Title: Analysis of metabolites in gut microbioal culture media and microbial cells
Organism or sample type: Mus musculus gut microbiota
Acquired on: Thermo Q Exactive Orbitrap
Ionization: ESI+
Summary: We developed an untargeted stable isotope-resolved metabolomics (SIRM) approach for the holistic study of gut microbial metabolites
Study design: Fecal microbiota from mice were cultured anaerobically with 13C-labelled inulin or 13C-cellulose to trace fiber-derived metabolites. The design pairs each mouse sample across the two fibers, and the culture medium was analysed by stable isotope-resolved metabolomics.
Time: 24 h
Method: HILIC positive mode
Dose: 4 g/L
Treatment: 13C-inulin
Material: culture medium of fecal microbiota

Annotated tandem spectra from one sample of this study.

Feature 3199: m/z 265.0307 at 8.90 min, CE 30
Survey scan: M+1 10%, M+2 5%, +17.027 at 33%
[86.0064, 14] C3H4NS+|[88.0220, 8] C3H6NS+|[132.0113, 100] C4H6NO2S+|
[133.0147, 13]|[134.0071, 8] C7H4NS+|[134.0269, 15] C4H8NO2S+|
[146.0269, 6] C5H8NO2S+|[158.0269, 4]|[160.0296, 5]|
[161.0379, 5] C5H9N2O2S+|[175.9833, 53] C5H6NO2S2+ loss of C3H7NO2|[176.9872, 3]|
[204.0322, 4] C7H10NO4S+ loss of CH3NS|[219.0253, 18] C7H11N2O2S2+ loss of CH2O2|[265.0305, 21] C8H13N2O4S2+ (precursor)
-> C8H13N2O4S2+; most likely C8H12N2O4S2 as [M+H]+. No structure assigned. Likely class: Carboxylic acids and derivatives.
Ranked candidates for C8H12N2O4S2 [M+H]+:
  0.10 O=C(O)C1CSC(C2NC(C(=O)O)CS2)N1 (in silico)
  0.90 none of these

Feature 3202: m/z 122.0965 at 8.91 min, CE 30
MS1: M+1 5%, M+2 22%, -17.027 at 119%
[56.0504, 26] C3H6N+ loss of C5H6|[58.0570, 5]|[74.0066, 9]|
[74.0607, 44]|[75.0641, 4]|[76.0222, 4]|
[76.0674, 9]|[76.0948, 6]|[84.0449, 4]|
[102.0553, 20]|[105.0702, 100] C8H9+ loss of NH3|[106.0734, 10]|
[106.0767, 5]|[120.0115, 3]|[120.0656, 5]|
[122.0964, 8] C8H12N+ (precursor)
-> C8H12N+; most likely C8H11N as [M+H]+. No structure assigned.
Ranked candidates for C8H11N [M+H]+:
  0.14 Phenethylamine, NCCc1ccccc1
  0.86 none of these

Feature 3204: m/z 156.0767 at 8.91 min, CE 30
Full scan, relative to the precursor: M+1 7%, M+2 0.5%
[95.0608, 6] C5H7N2+ loss of CH3NO2|[110.0715, 100] C5H8N3+ histidine immonium|[111.0748, 6]|
[156.0767, 33] C6H10N3O2+ (precursor)
-> [M+H]+ of C6H9N3O2: histidine, NC(Cc1c[nH]cn1)C(=O)O. Likely class: Carboxylic acids and derivatives.
Ranked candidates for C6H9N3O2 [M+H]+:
  0.91 histidine, NC(Cc1c[nH]cn1)C(=O)O
  0.09 none of these

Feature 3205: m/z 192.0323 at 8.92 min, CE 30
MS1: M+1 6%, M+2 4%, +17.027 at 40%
[100.0219, 15] C4H6NS+ loss of C2H4O4|[146.0269, 100] C5H8NO2S+ loss of CH2O2|[147.0303, 5]|
[163.0058, 6] C5H7O4S+ loss of CH3N|[192.0322, 64] C6H10NO4S+ (precursor)
-> The ion is C6H10NO4S+. Likely class: Carboxylic acids and derivatives.

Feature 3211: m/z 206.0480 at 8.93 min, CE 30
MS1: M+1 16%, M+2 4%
[74.0066, 14] C2H4NS+|[76.0222, 9] C2H6NS+|[84.0450, 23] C4H6NO+|
[85.0290, 19] C4H5O2+|[86.0516, 12]|[87.0356, 11]|
[102.0553, 12] C4H8NO2+|[104.0620, 7]|[105.0007, 10] C3H5O2S+|
[114.0374, 8] C5H8NS+ loss of C2H4O4|[120.0115, 25] C3H6NO2S+ loss of C4H6O2|[122.0271, 18] C3H8NO2S+ loss of C4H4O2|
[142.0321, 100] C6H8NOS+ loss of CH2O2 + H2O|[143.0354, 20]|[144.0387, 62]|
[160.0426, 12] C6H10NO2S+ loss of CH2O2|[162.0040, 13]|[162.0492, 7]|
[188.0374, 11] C7H10NO3S+ loss of H2O|[189.0215, 16] C7H9O4S+ loss of NH3|[191.0282, 12]|
[206.0480, 33] C7H12NO4S+ (precursor)
-> The ion is C7H12NO4S+. Likely class: Carboxylic acids and derivatives.
Ranked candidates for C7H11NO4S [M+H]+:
  0.07 4-[[(1R)-1-carboxy-2-sulfanylethyl]amino]but-2-enoic acid, O=C(O)C=CCNC(CS)C(=O)O
  0.05 4-[(2R)-2-amino-2-carboxyethyl]sulfanylbut-2-enoic acid, NC(CSCC=CC(=O)O)C(=O)O
  0.88 none of these

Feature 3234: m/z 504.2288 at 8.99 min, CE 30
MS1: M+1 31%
[70.0295, 7] C3H4NO+|[70.0659, 9] C4H8N+|[72.0815, 7] C4H10N+|
[84.0449, 7] C4H6NO+|[84.0814, 13] C5H10N+|[86.0970, 67] C5H12N+|
[102.0553, 11] C4H8NO2+|[116.0707, 9] C5H10NO2+|[129.0660, 7] C5H9N2O2+|
[129.1023, 20] C6H13N2O+|[130.0499, 32] C5H8NO3+|[133.0607, 14] C4H9N2O3+|
[147.0763, 100] C5H11N2O3+|[148.0797, 6]|[156.0766, 14] C6H10N3O2+|
[199.0712, 7] C8H11N2O4+|[217.0817, 36] C8H13N2O5+|[228.1230, 6] C11H18NO4+|
[243.1337, 15] C11H19N2O4+|[244.0926, 8] C9H14N3O5+|[245.0765, 74] C9H13N2O6+|
[260.1601, 37] C11H22N3O4+
-> C20H34N5O10+; most likely C20H33N5O10 as [M+H]+. No structure assigned. Likely class: Polypeptides.
Ranked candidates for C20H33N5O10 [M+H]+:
  0.11 CC(C)CC(NC(=O)C(CCC(=O)O)NC(=O)C(N)CC(=O)O)C(=O)NC(CCC(N)=O)C(=O)O (in silico)
  0.03 CCC(C)C(NC(=O)C(CCC(=O)O)NC(=O)C(N)CC(=O)O)C(=O)NC(CCC(N)=O)C(=O)O (in silico)
  0.86 none of these

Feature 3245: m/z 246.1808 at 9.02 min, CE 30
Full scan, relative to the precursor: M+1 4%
[70.0658, 16] C4H8N+|[72.0815, 12] C4H10N+|[84.0449, 4] C4H6NO+|
[84.0813, 100] C5H10N+|[85.0846, 5]|[90.0554, 5] C3H8NO2+|
[101.1077, 9] C5H13N2+|[116.0707, 4] C5H10NO2+|[120.0809, 5] C8H10N+|
[129.1022, 29] C6H13N2O+|[130.0499, 6] C5H8NO3+|[130.0862, 8] C6H12NO2+|
[132.0113, 4]|[147.1126, 28] C6H15N2O2+ loss of C5H9NO|[156.0654, 4]|
[157.0606, 15]|[174.0581, 5]|[181.0969, 14]|
[218.0478, 6]|[227.1319, 8]|[229.1543, 20] C11H21N2O3+ loss of NH3|
[246.1808, 30] C11H24N3O3+ (precursor)
-> C11H24N3O3+; most likely C11H23N3O3 as [M+H]+. No structure assigned. Likely class: Carboxylic acids and derivatives.
Ranked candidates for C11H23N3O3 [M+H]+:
  0.12 Lysylvaline, CC(C)C(NC(=O)C(N)CCCCN)C(=O)O
  0.88 none of these

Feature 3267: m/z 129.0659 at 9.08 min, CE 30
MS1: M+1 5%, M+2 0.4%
[83.0610, 100] C4H7N2+ loss of CH2O2|[84.0643, 5]|[129.0659, 59] C5H9N2O2+ (precursor)
-> The ion is C5H9N2O2+. Likely class: Carboxylic acids and derivatives.
Ranked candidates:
  0.30 Glutamine, NC(=O)CCC(N)C(=O)O as [M+H-H2O]+
  0.17 2-Amino-4-cyanobutanoic acid, N#CCCC(N)C(=O)O as [M+H]+
  0.06 5-amino-3,4-dihydro-2H-pyrrole-2-carboxylic acid, NC1=NC(C(=O)O)CC1 as [M+H]+
  0.47 none of these

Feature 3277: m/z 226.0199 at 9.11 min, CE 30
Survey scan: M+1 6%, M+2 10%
[74.0066, 22] C2H4NS+|[84.0814, 6] C5H10N+|[90.9676, 5] C2H3S2+|
[102.9852, 16] C3H3O2S+|[118.9622, 63] C3H3OS2+|[120.0115, 62] C3H6NO2S+|
[130.0863, 4] C6H12NO2+ loss of O2S2|[136.9725, 100] C3H5O2S2+ loss of C3H7NO2|[137.9760, 3]|
[162.0041, 6] C5H8NOS2+ loss of CH2O2 + H2O|[180.0147, 11] C5H10NO2S2+ loss of CH2O2|[208.0096, 3]|
[208.9937, 7] C6H9O4S2+ loss of NH3|[224.1280, 4]|[226.0199, 8] C6H12NO4S2+ (precursor)
-> The ion is C6H12NO4S2+. Likely class: Carboxylic acids and derivatives.

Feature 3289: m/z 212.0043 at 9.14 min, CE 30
[72.0815, 6] C4H10N+|[73.0291, 63] C3H5O2+|[74.0066, 29] C2H4NS+|
[90.0918, 22]|[94.0656, 3]|[94.9624, 5] CH3OS2+|
[106.0687, 5]|[119.0605, 4]|[119.0719, 7]|
[120.0115, 100] C3H6NO2S+ loss of C2H4O2S|[121.0148, 4]|[122.9570, 25] C2H3O2S2+ loss of C3H7NO2|
[123.0112, 10] C3H7O3S+ loss of C2H3NOS|[141.0004, 10]|[151.9834, 10] C3H6NO2S2+ loss of C2H4O2|
[158.0269, 5]|[165.9990, 18] C4H8NO2S2+ loss of CH2O2|[168.0688, 5]|
[193.9939, 4]|[194.9779, 36] C5H7O4S2+ loss of NH3|[212.0045, 17] C5H10NO4S2+ (precursor)
-> C5H10NO4S2+; most likely C5H9NO4S2 as [M+H]+. No structure assigned. Likely class: Carboxylic acids and derivatives.
Ranked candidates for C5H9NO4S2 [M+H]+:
  0.40 2-amino-3-(carboxymethyldisulfanyl)propanoic acid, NC(CSSCC(=O)O)C(=O)O
  0.10 2-amino-3-(methoxycarbonyldisulfanyl)propanoic acid, COC(=O)SSCC(N)C(=O)O
  0.50 none of these

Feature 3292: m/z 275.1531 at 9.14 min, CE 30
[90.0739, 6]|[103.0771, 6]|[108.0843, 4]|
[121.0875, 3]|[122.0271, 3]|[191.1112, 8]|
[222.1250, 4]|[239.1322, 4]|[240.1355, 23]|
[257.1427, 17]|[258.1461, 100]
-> Not annotated.

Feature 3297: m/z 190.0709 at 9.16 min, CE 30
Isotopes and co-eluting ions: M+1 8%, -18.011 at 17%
[84.0449, 15] C4H6NO+|[84.0813, 7] C5H10N+|[102.0553, 16] C4H8NO2+ loss of C3H4O3|
[116.0708, 5] C5H10NO2+ loss of C2H2O3|[129.1023, 12]|[130.0499, 100] C5H8NO3+ loss of C2H4O2|
[130.0862, 5]|[131.0531, 6]|[144.0654, 6] C6H10NO3+ loss of CH2O2|
[146.0269, 16]|[148.0603, 22] C5H10NO4+ loss of C2H2O|[172.0602, 4] C7H10NO4+ loss of H2O|
[174.1033, 4]
-> C7H12NO5+; most likely C7H11NO5 as [M+H]+. No structure assigned.
Ranked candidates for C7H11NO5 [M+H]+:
  0.49 N-acetyl-dl-glutamic acid, CC(=O)NC(CCC(=O)O)C(=O)O
  0.51 none of these

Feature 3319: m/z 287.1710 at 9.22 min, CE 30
[70.0659, 42] C4H8N+|[84.0813, 33] C5H10N+|[89.0424, 11]|
[90.0658, 19]|[101.0600, 32] C5H9O2+|[101.1077, 11] C5H13N2+|
[113.0712, 15] C5H9N2O+|[116.0708, 12] C5H10NO2+|[119.0719, 27]|
[122.0272, 17]|[129.1022, 34] C6H13N2O+|[134.0270, 14]|
[134.0907, 11]|[147.1127, 22] C6H15N2O2+|[148.0336, 15]|
[203.0748, 18]|[220.1013, 52]|[226.1549, 18] C11H20N3O2+ loss of CH3NO2|
[244.1653, 100] C11H22N3O3+ loss of HNCO|[245.1688, 16]|[269.1255, 16]|
[287.1696, 11] C12H23N4O4+ (precursor)
-> The ion is C12H23N4O4+.
Ranked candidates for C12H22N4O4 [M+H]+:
  0.11 NCCCCC(NC(=O)C1CCCN1C(N)=O)C(=O)O (in silico)
  0.89 none of these

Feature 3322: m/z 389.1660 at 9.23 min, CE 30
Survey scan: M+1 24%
[70.0659, 100] C4H8N+|[71.0692, 4]|[84.0813, 7] C5H10N+|
[115.0868, 12] C5H11N2O+|[116.0708, 5] C5H10NO2+|[118.0864, 8] C5H12NO2+|
[129.1023, 8] C6H13N2O+|[157.0607, 4] C6H9N2O3+|[167.0813, 4] C8H11N2O2+|
[175.0712, 4] C6H11N2O4+|[177.0868, 4] C6H13N2O4+|[201.0868, 4] C8H13N2O4+|
[203.0660, 16] C7H11N2O5+|[213.0867, 31] C9H13N2O4+|[214.0905, 4]|
[274.1030, 12] C10H16N3O6+|[282.1083, 4]|[292.1133, 13] C10H18N3O7+ loss of C5H7NO|
[300.1186, 10] C12H18N3O6+ loss of C3H7NO2|[318.1292, 4]|[371.1556, 4] C15H23N4O7+ loss of H2O|
[389.1660, 20] C15H25N4O8+ (precursor)
-> C15H25N4O8+; most likely C15H24N4O8 as [M+H]+. No structure assigned.
Ranked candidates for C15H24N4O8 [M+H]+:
  0.12 CC(NC(=O)C(CO)NC(=O)C(CC(=O)O)NC(=O)C1CCCN1)C(=O)O (in silico)
  0.88 none of these

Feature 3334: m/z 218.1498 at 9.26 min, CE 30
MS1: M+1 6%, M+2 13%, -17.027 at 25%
[70.0659, 22] C4H8N+|[71.0499, 21] C4H7O+|[72.0815, 20] C4H10N+|
[84.0450, 18] C4H6NO+|[84.0814, 60] C5H10N+|[86.0606, 27] C4H8NO+|
[88.0762, 19] C4H10NO+|[90.0555, 41] C3H8NO2+|[102.0553, 35] C4H8NO2+|
[102.0828, 23]|[116.0708, 33] C5H10NO2+|[120.0657, 22] C4H10NO3+ loss of C5H10N2|
[126.0551, 19] C6H8NO2+ loss of C3H12N2O|[130.0863, 33] C6H12NO2+ loss of C3H8N2O|[142.9962, 18]|
[147.1127, 36] C6H15N2O2+ loss of C3H5NO|[155.1178, 100] C8H15N2O+ loss of CH5NO2|[156.0654, 23]|
[160.0878, 26]|[171.0222, 27]|[172.0602, 37]|
[218.1496, 41] C9H20N3O3+ (precursor)
-> The ion is C9H20N3O3+.

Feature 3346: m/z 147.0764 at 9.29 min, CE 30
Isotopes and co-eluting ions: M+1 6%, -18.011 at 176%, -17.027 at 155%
[71.0135, 3]|[71.0499, 18] C4H7O+ loss of CH4N2O2|[72.0815, 5] C4H10N+ loss of CHNO3|
[84.0450, 100] C4H6NO+ loss of CH5NO2|[86.0606, 5] C4H8NO+ loss of CH3NO2|[87.0446, 8] C4H7O2+ loss of CH4N2O|
[88.0762, 4] C4H10NO+ loss of CHNO2|[89.0238, 22] C3H5O3+ loss of C2H6N2|[100.0219, 13]|
[101.0172, 6]|[101.0713, 6] C4H9N2O+ loss of CH2O2|[102.0376, 11]|
[102.0553, 36] C4H8NO2+ loss of CH3NO|[104.0709, 4] C4H10NO2+ loss of HNCO|[112.0759, 11]|
[113.0599, 33]|[130.0499, 84] C5H8NO3+ loss of NH3|[130.0863, 11]|
[131.0533, 4]|[131.0702, 13]|[147.0763, 6] C5H11N2O3+ (precursor)
-> The ion is C5H11N2O3+. Likely class: Carboxylic acids and derivatives.

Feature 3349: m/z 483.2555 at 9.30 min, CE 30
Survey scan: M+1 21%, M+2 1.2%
[84.0813, 10] C5H10N+|[116.0708, 8] C5H10NO2+|[129.0660, 4]|
[129.1022, 100] C6H13N2O+|[130.1055, 6]|[222.1234, 4]|
[227.1023, 6] C10H15N2O4+|[240.0977, 3]|[240.1339, 15] C11H18N3O3+|
[244.1653, 5] C11H22N3O3+|[351.1657, 8] C16H23N4O5+|[369.1763, 8] C16H25N4O6+|
[483.2555, 5] C21H35N6O7+ (precursor)
-> C21H35N6O7+; most likely C21H34N6O7 as [M+H]+. No structure assigned.
Ranked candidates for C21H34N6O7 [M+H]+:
  0.20 NCCCCC(NC(=O)C(CCC(N)=O)NC(=O)C1CCC(=O)N1)C(=O)N1CCCC1C(=O)O (in silico)
  0.80 none of these

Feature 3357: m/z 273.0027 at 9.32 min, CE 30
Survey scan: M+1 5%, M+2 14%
[70.0658, 4]|[74.0243, 25] C2H4NO2+|[76.0222, 4]|
[105.0007, 3]|[105.9783, 3]|[112.0217, 14] C5H6NS+|
[122.0271, 100] C3H8NO2S+|[123.0302, 3]|[150.0493, 6]|
[151.9833, 65] C3H6NO2S2+|[175.1187, 4]|[273.0027, 4] C6H13N2O4S3+ (precursor)
-> C6H13N2O4S3+; most likely C6H12N2O4S3 as [M+H]+. No structure assigned. Likely class: Carboxylic acids and derivatives.
Ranked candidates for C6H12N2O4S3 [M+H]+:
  0.48 Bis(2-amino-2-carboxyethyl)trisulfide, NC(CSSSCC(N)C(=O)O)C(=O)O
  0.03 NC(CSSC(S)C(N)C(=O)O)C(=O)O
  0.03 NC(CSSCC(N)(S)C(=O)O)C(=O)O
  0.46 none of these

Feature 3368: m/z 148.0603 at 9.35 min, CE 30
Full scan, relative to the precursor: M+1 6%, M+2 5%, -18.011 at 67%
[71.0499, 6] C4H7O+ loss of CH3NO3|[84.0449, 100] C4H6NO+ loss of CH2O2 + H2O|[85.0483, 6]|
[86.0605, 3]|[87.0446, 6] C4H7O2+ loss of CH3NO2|[89.0238, 8] C3H5O3+ loss of C2H5NO|
[100.0219, 3]|[102.0553, 40] C4H8NO2+ loss of CH2O2|[112.0759, 3]|
[113.0599, 12]|[130.0498, 61] C5H8NO3+ loss of H2O|[130.0862, 4]|
[131.0532, 5]|[131.0702, 5]|[146.0923, 18]|
[148.0602, 13] C5H10NO4+ (precursor)
-> [M+H]+ of C5H9NO4: glutamic acid, NC(CCC(=O)O)C(=O)O. Likely class: Carboxylic acids and derivatives.
Ranked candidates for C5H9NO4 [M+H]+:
  0.90 glutamic acid, NC(CCC(=O)O)C(=O)O
  0.10 none of these

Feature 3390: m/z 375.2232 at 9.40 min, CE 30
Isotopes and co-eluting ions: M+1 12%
[70.0659, 7] C4H8N+|[84.0813, 25] C5H10N+|[86.0970, 14] C5H12N+|
[101.0600, 8] C5H9O2+|[102.0553, 8] C4H8NO2+|[118.0864, 22] C5H12NO2+|
[129.1023, 100] C6H13N2O+|[130.0863, 7] C6H12NO2+|[147.1127, 12] C6H15N2O2+|
[164.0285, 8]|[166.0610, 15] C7H8N3O2+|[198.1236, 23] C9H16N3O2+|
[201.1232, 8] C9H17N2O3+|[217.0817, 9] C8H13N2O5+|[218.0576, 10]|
[226.1184, 31] C10H16N3O3+|[227.1026, 8] C10H15N2O4+|[244.1289, 23] C10H18N3O4+|
[260.1967, 11] C12H26N3O3+|[262.1393, 9] C10H20N3O5+|[357.2129, 8] C16H29N4O5+ loss of H2O|
[375.2230, 8]
-> C16H31N4O6+; most likely C16H30N4O6 as [M+H]+. No structure assigned.

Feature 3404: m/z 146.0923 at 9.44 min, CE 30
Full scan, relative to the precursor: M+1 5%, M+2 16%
[60.0565, 10]|[72.0815, 8] C4H10N+ loss of CH2N2O2|[84.0450, 21] C4H6NO+ loss of CH6N2O|
[86.0606, 19] C4H8NO+ loss of CH4N2O|[86.9904, 1]|[87.0446, 31] C4H7O2+ loss of CH5N3|
[88.0479, 2]|[100.0219, 16]|[100.0761, 4]|
[101.0172, 3]|[101.0253, 1]|[101.0600, 3]|
[102.0553, 6] C4H8NO2+ loss of CH4N2|[104.0709, 12] C4H10NO2+ loss of CH2N2|[105.0008, 3]|
[111.0556, 3] C5H7N2O+ loss of H2O + NH3|[112.1124, 2]|[128.0819, 8] C5H10N3O+ loss of H2O|
[129.0659, 4] C5H9N2O2+ loss of NH3|[129.1386, 3]|[130.0499, 19]|
[146.0923, 100] C5H12N3O2+ (precursor)
-> The ion is C5H12N3O2+. Likely class: Carboxylic acids and derivatives.

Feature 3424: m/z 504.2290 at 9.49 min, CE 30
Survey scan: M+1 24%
[70.0295, 18] C3H4NO+|[84.0447, 16] C4H6NO+|[84.0813, 15] C5H10N+|
[86.0969, 31] C5H12N+|[101.0600, 11] C5H9O2+|[118.0864, 69] C5H12NO2+|
[129.0658, 27] C5H9N2O2+|[129.1023, 30] C6H13N2O+|[132.1019, 21] C6H14NO2+|
[133.0607, 100] C4H9N2O3+|[147.0764, 11] C5H11N2O3+|[147.1126, 17] C6H15N2O2+|
[197.1284, 17] C10H17N2O2+|[198.0870, 19] C8H12N3O3+|[216.0975, 15] C8H14N3O4+|
[226.0818, 14] C9H12N3O4+|[241.0817, 12] C10H13N2O5+|[243.1336, 54] C11H19N2O4+|
[244.0924, 79] C9H14N3O5+|[245.0764, 11] C9H13N2O6+|[245.0959, 9]|
[260.1965, 9] C12H26N3O3+
-> C20H34N5O10+; most likely C20H33N5O10 as [M+H]+. No structure assigned.

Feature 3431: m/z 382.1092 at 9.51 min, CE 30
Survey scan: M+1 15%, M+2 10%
[55.0551, 4]|[101.0600, 100] C5H9O2+|[102.0634, 5]|
[118.0864, 15] C5H12NO2+|[142.0860, 3]|[153.9989, 7] C3H8NO2S2+|
[161.0377, 5] C5H9N2O2S+|[177.9989, 14] C5H8NO2S2+|[211.1075, 4]|
[229.1179, 27] C10H17N2O4+|[230.1215, 4]|[231.1243, 5]|
[261.0899, 40] C10H17N2O4S+|[262.0934, 5]|[263.0966, 6]|
[295.0775, 6] C10H19N2O4S2+ loss of C3H5NO2|[382.1094, 13] C13H24N3O6S2+ (precursor)
-> C13H24N3O6S2+; most likely C13H23N3O6S2 as [M+H]+. No structure assigned. Likely class: Carboxylic acids and derivatives.

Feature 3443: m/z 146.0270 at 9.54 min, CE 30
[58.9958, 9] C2H3S+ loss of C3H5NO2|[60.0564, 6]|[72.0815, 15]|
[86.0605, 15] C4H8NO+ loss of COS|[86.9904, 14] C3H3OS+ loss of C2H5NO|[87.0445, 22] C4H7O2+ loss of CHNS|
[98.0967, 3]|[100.0219, 100] C4H6NS+ loss of CH2O2|[100.0760, 10]|
[101.0171, 4]|[101.0251, 5]|[101.0600, 9]|
[104.0709, 8]|[105.0007, 31] C3H5O2S+ loss of C2H3N|[126.0913, 3]|
[128.0818, 6]|[128.0981, 3]|[129.1385, 3]|
[130.0498, 3]|[146.0268, 70] C5H8NO2S+ (precursor)
-> The ion is C5H8NO2S+. Likely class: Carboxylic acids and derivatives.

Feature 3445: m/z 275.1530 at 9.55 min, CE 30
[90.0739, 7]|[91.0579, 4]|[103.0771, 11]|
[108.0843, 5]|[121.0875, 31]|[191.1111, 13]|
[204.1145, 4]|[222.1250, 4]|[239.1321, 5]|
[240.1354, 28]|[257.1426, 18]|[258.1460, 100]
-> No confident match or formula.
